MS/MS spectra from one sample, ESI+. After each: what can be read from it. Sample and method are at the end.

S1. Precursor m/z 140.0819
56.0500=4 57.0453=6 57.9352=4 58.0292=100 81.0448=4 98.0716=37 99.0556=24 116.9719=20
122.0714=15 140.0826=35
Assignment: Ion C6H10N3O+, likely [M+H]+ of C6H9N3O; structure open. Estimated probability 0.88. It comes off at 20.0 min.
Ranked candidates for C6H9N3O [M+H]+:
  2-methoxy-4,6-dimethyl-1,3,5-triazine, COc1nc(C)nc(C)n1, p=0.15
  something else, p=0.85
Fragment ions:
  56.0500 = C3H6N+ (C3H4N2O lost)
  57.0453 = C2H5N2+ (C4H5NO lost)
  58.0292 = C2H4NO+ (C4H6N2 lost)
  81.0448 = C4H5N2+ (C2H5NO lost)
  98.0716 = C4H8N3+ (C2H2O lost)
  99.0556 = C4H7N2O+ (C2H3N lost)
  122.0714 = C6H8N3+ (H2O lost)
  140.0826 = C6H10N3O+ (precursor)

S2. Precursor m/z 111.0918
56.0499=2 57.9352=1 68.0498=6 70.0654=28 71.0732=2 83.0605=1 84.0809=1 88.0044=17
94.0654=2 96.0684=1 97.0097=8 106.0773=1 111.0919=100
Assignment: Ion formula C6H11N2+; adduct and structure open. Estimated probability 1.00. It comes off at 19.8 min.
Fragment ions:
  56.0499 = C3H6N+ (C3H5N lost)
  68.0498 = C4H6N+ (C2H5N lost)
  70.0654 = C4H8N+ (C2H3N lost)
  84.0809 = C5H10N+ (HCN lost)
  94.0654 = C6H8N+ (NH3 lost)
  111.0919 = C6H11N2+ (precursor)

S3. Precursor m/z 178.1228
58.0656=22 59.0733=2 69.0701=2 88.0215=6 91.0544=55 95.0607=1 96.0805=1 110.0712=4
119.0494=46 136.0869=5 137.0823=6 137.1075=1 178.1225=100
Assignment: Ion formula C11H16NO+; adduct and structure open. Estimated probability 1.00. It comes off at 19.9 min.
Ranked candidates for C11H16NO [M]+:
  trimethyl(phenacyl)azanium, C[N+](C)(C)CC(=O)c1ccccc1, p=0.45
  (4-formylphenyl)methyl-trimethylazanium, C[N+](C)(C)Cc1ccc(C=O)cc1, p=0.07
  trimethyl-(2-oxo-1-phenylethyl)azanium, C[N+](C)(C)C(C=O)c1ccccc1, p=0.04
  something else, p=0.44
Fragment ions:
  58.0656 = C3H8N+
  91.0544 = C7H7+ (C4H9NO lost)
  119.0494 = C8H7O+ (C3H9N lost)
  178.1225 = C11H16NO+ (precursor)

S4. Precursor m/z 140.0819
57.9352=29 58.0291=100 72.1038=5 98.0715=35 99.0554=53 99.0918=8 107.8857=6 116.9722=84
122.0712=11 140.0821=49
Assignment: Ion formula C6H10N3O+; adduct and structure open. Estimated probability 1.00. It comes off at 19.4 min.
Fragment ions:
  58.0291 = C2H4NO+ (C4H6N2 lost)
  98.0715 = C4H8N3+ (C2H2O lost)
  99.0554 = C4H7N2O+ (C2H3N lost)
  122.0712 = C6H8N3+ (H2O lost)
  140.0821 = C6H10N3O+ (precursor)

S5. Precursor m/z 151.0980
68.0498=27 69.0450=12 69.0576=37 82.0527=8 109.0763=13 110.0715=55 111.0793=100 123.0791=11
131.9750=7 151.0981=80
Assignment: Ion formula C7H11N4+; adduct and structure open. Estimated probability 0.99. It comes off at 19.8 min.
Fragment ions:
  68.0498 = C4H6N+ (C3H5N3 lost)
  69.0450 = C3H5N2+ (C4H6N2 lost)
  109.0763 = C6H9N2+ (CH2N2 lost)
  110.0715 = C5H8N3+ (C2H3N lost)
  123.0791 = C6H9N3+•
  151.0981 = C7H11N4+ (precursor)

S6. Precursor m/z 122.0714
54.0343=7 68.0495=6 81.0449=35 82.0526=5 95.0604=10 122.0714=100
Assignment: Ion formula C6H8N3+; adduct and structure open. Estimated probability 1.00. It comes off at 19.6 min.
Fragment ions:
  54.0343 = C3H4N+ (C3H4N2 lost)
  68.0495 = C4H6N+ (C2H2N2 lost)
  81.0449 = C4H5N2+ (C2H3N lost)
  95.0604 = C5H7N2+ (HCN lost)
  122.0714 = C6H8N3+ (precursor)

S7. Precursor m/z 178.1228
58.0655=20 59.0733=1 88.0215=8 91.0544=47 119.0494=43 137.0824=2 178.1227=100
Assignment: Ion formula C11H16NO+; adduct and structure open. Estimated probability 1.00. It comes off at 19.6 min.
Ranked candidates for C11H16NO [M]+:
  trimethyl(phenacyl)azanium, C[N+](C)(C)CC(=O)c1ccccc1, p=0.45
  (4-formylphenyl)methyl-trimethylazanium, C[N+](C)(C)Cc1ccc(C=O)cc1, p=0.07
  trimethyl-(2-oxo-1-phenylethyl)azanium, C[N+](C)(C)C(C=O)c1ccccc1, p=0.04
  something else, p=0.44
Fragment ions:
  58.0655 = C3H8N+
  91.0544 = C7H7+ (C4H9NO lost)
  119.0494 = C8H7O+ (C3H9N lost)
  178.1227 = C11H16NO+ (precursor)

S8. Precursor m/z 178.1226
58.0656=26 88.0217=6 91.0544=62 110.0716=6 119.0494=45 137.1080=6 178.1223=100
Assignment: Ion formula C11H16NO+; adduct and structure open. Estimated probability 1.00. It comes off at 20.0 min.
Ranked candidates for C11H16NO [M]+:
  trimethyl(phenacyl)azanium, C[N+](C)(C)CC(=O)c1ccccc1, p=0.45
  (4-formylphenyl)methyl-trimethylazanium, C[N+](C)(C)Cc1ccc(C=O)cc1, p=0.07
  trimethyl-(2-oxo-1-phenylethyl)azanium, C[N+](C)(C)C(C=O)c1ccccc1, p=0.04
  something else, p=0.44
Fragment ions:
  58.0656 = C3H8N+
  91.0544 = C7H7+ (C4H9NO lost)
  119.0494 = C8H7O+ (C3H9N lost)
  178.1223 = C11H16NO+ (precursor)

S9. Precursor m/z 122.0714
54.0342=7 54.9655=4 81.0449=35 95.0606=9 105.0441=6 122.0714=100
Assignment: Ion formula C6H8N3+; adduct and structure open. Estimated probability 1.00. It comes off at 19.8 min.
Fragment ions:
  54.0342 = C3H4N+ (C3H4N2 lost)
  81.0449 = C4H5N2+ (C2H3N lost)
  95.0606 = C5H7N2+ (HCN lost)
  105.0441 = C6H5N2+ (NH3 lost)
  122.0714 = C6H8N3+ (precursor)

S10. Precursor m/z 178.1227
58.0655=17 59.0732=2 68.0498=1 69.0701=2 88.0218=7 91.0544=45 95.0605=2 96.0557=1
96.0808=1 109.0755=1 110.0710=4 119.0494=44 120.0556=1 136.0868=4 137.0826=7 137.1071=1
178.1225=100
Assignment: Ion formula C11H16NO+; adduct and structure open. Estimated probability 1.00. It comes off at 19.7 min.
Ranked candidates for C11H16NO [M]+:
  trimethyl(phenacyl)azanium, C[N+](C)(C)CC(=O)c1ccccc1, p=0.45
  (4-formylphenyl)methyl-trimethylazanium, C[N+](C)(C)Cc1ccc(C=O)cc1, p=0.07
  trimethyl-(2-oxo-1-phenylethyl)azanium, C[N+](C)(C)C(C=O)c1ccccc1, p=0.04
  something else, p=0.44
Fragment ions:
  58.0655 = C3H8N+
  91.0544 = C7H7+ (C4H9NO lost)
  119.0494 = C8H7O+ (C3H9N lost)
  178.1225 = C11H16NO+ (precursor)

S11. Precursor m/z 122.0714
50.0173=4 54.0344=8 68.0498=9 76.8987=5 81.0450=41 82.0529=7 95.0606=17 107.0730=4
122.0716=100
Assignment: Ion formula C6H8N3+; adduct and structure open. Estimated probability 1.00. It comes off at 19.9 min.
Fragment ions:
  54.0344 = C3H4N+ (C3H4N2 lost)
  68.0498 = C4H6N+ (C2H2N2 lost)
  81.0450 = C4H5N2+ (C2H3N lost)
  95.0606 = C5H7N2+ (HCN lost)
  122.0716 = C6H8N3+ (precursor)

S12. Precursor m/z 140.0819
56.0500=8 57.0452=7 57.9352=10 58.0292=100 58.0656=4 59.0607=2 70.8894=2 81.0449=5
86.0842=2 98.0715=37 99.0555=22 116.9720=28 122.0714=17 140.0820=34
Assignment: Ion C6H10N3O+, likely [M+H]+ of C6H9N3O; structure open. Estimated probability 0.88. It comes off at 19.7 min.
Ranked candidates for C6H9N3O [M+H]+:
  2-methoxy-4,6-dimethyl-1,3,5-triazine, COc1nc(C)nc(C)n1, p=0.15
  something else, p=0.85
Fragment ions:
  56.0500 = C3H6N+ (C3H4N2O lost)
  57.0452 = C2H5N2+ (C4H5NO lost)
  58.0292 = C2H4NO+ (C4H6N2 lost)
  81.0449 = C4H5N2+ (C2H5NO lost)
  98.0715 = C4H8N3+ (C2H2O lost)
  99.0555 = C4H7N2O+ (C2H3N lost)
  122.0714 = C6H8N3+ (H2O lost)
  140.0820 = C6H10N3O+ (precursor)

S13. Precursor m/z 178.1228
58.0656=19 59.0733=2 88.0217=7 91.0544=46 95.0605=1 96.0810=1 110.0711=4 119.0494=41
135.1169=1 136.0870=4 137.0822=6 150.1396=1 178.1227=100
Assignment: Ion formula C11H16NO+; adduct and structure open. Estimated probability 1.00. It comes off at 19.5 min.
Ranked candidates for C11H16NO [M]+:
  trimethyl(phenacyl)azanium, C[N+](C)(C)CC(=O)c1ccccc1, p=0.45
  (4-formylphenyl)methyl-trimethylazanium, C[N+](C)(C)Cc1ccc(C=O)cc1, p=0.07
  trimethyl-(2-oxo-1-phenylethyl)azanium, C[N+](C)(C)C(C=O)c1ccccc1, p=0.04
  something else, p=0.44
Fragment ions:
  58.0656 = C3H8N+
  91.0544 = C7H7+ (C4H9NO lost)
  119.0494 = C8H7O+ (C3H9N lost)
  178.1227 = C11H16NO+ (precursor)

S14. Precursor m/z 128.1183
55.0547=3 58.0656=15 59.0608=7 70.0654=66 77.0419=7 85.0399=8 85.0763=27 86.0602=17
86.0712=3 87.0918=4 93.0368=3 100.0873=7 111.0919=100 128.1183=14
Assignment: Ion C6H14N3+, likely [M+H]+ of C6H13N3; structure open. Estimated probability 0.89. It comes off at 19.9 min.
Ranked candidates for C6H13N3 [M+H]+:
  2-(2-methyl-4,5-dihydroimidazol-1-yl)ethanamine, CC1=NCCN1CCN, p=0.23
  (2-methyl-1,4,5,6-tetrahydropyrimidin-6-yl)methanamine, CC1=NCCC(CN)N1, p=0.06
  2,6-dimethyl-1,4,5,6-tetrahydropyrimidin-4-amine, CC1=NC(N)CC(C)N1, p=0.04
  something else, p=0.67
Fragment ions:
  58.0656 = C3H8N+ (C3H6N2 lost)
  59.0608 = C2H7N2+ (C4H7N lost)
  70.0654 = C4H8N+ (C2H6N2 lost)
  85.0763 = C4H9N2+ (C2H5N lost)
  100.0873 = C4H10N3+ (C2H4 lost)
  111.0919 = C6H11N2+ (NH3 lost)
  128.1183 = C6H14N3+ (precursor)

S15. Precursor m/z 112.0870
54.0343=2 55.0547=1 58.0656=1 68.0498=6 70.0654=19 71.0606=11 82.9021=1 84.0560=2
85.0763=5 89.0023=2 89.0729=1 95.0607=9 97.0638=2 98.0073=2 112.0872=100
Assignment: Ion formula C5H10N3+; adduct and structure open. Estimated probability 1.00. It comes off at 19.9 min.
Fragment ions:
  54.0343 = C3H4N+ (C2H6N2 lost)
  55.0547 = C4H7+ (CH3N3 lost)
  58.0656 = C3H8N+ (C2H2N2 lost)
  68.0498 = C4H6N+ (CH4N2 lost)
  70.0654 = C4H8N+ (CH2N2 lost)
  71.0606 = C3H7N2+ (C2H3N lost)
  84.0560 = C3H6N3+ (C2H4 lost)
  85.0763 = C4H9N2+ (HCN lost)
  95.0607 = C5H7N2+ (NH3 lost)
  112.0872 = C5H10N3+ (precursor)

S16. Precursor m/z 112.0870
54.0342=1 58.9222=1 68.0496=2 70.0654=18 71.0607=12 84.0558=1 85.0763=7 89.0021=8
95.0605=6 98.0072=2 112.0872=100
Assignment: Ion formula C5H10N3+; adduct and structure open. Class: Azoles. Estimated probability 1.00. It comes off at 19.8 min.
Fragment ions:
  54.0342 = C3H4N+ (C2H6N2 lost)
  68.0496 = C4H6N+ (CH4N2 lost)
  70.0654 = C4H8N+ (CH2N2 lost)
  71.0607 = C3H7N2+ (C2H3N lost)
  84.0558 = C3H6N3+ (C2H4 lost)
  85.0763 = C4H9N2+ (HCN lost)
  95.0605 = C5H7N2+ (NH3 lost)
  112.0872 = C5H10N3+ (precursor)

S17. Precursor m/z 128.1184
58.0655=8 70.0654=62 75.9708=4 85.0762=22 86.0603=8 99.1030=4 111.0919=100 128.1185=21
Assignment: Ion formula C6H14N3+; adduct and structure open. Estimated probability 1.00. It comes off at 20.1 min.
Ranked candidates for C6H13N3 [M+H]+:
  (2-methyl-1,4,5,6-tetrahydropyrimidin-6-yl)methanamine, CC1=NCCC(CN)N1, p=0.12
  3-(3-aminopropylamino)propanenitrile, N#CCCNCCCN, p=0.06
  something else, p=0.82
Fragment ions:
  58.0655 = C3H8N+ (C3H6N2 lost)
  70.0654 = C4H8N+ (C2H6N2 lost)
  85.0762 = C4H9N2+ (C2H5N lost)
  111.0919 = C6H11N2+ (NH3 lost)
  128.1185 = C6H14N3+ (precursor)

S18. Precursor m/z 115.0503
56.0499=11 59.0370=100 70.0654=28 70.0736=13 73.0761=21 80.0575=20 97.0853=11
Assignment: Ion formula C4H7N2O2+; adduct and structure open. Estimated probability 0.91. It comes off at 19.9 min.
Ranked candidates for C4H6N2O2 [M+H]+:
  2,5-Diketopiperazine, OC1=NCC(O)=NC1, p=0.31
  something else, p=0.69
Fragment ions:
  56.0499 = C3H6N+ (CHNO2 lost)

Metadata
Species: Camellia sinensis
MS platform: Thermo Q-Exactive Focus
Preparation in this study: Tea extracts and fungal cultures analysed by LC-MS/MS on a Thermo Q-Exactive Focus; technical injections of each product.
Run details: time: 1 years storage; factory: Sichuan Ya 'an Tea Factory Co. Ltd; material: dark tea leaves; treatment: Jin-jian tea
Project: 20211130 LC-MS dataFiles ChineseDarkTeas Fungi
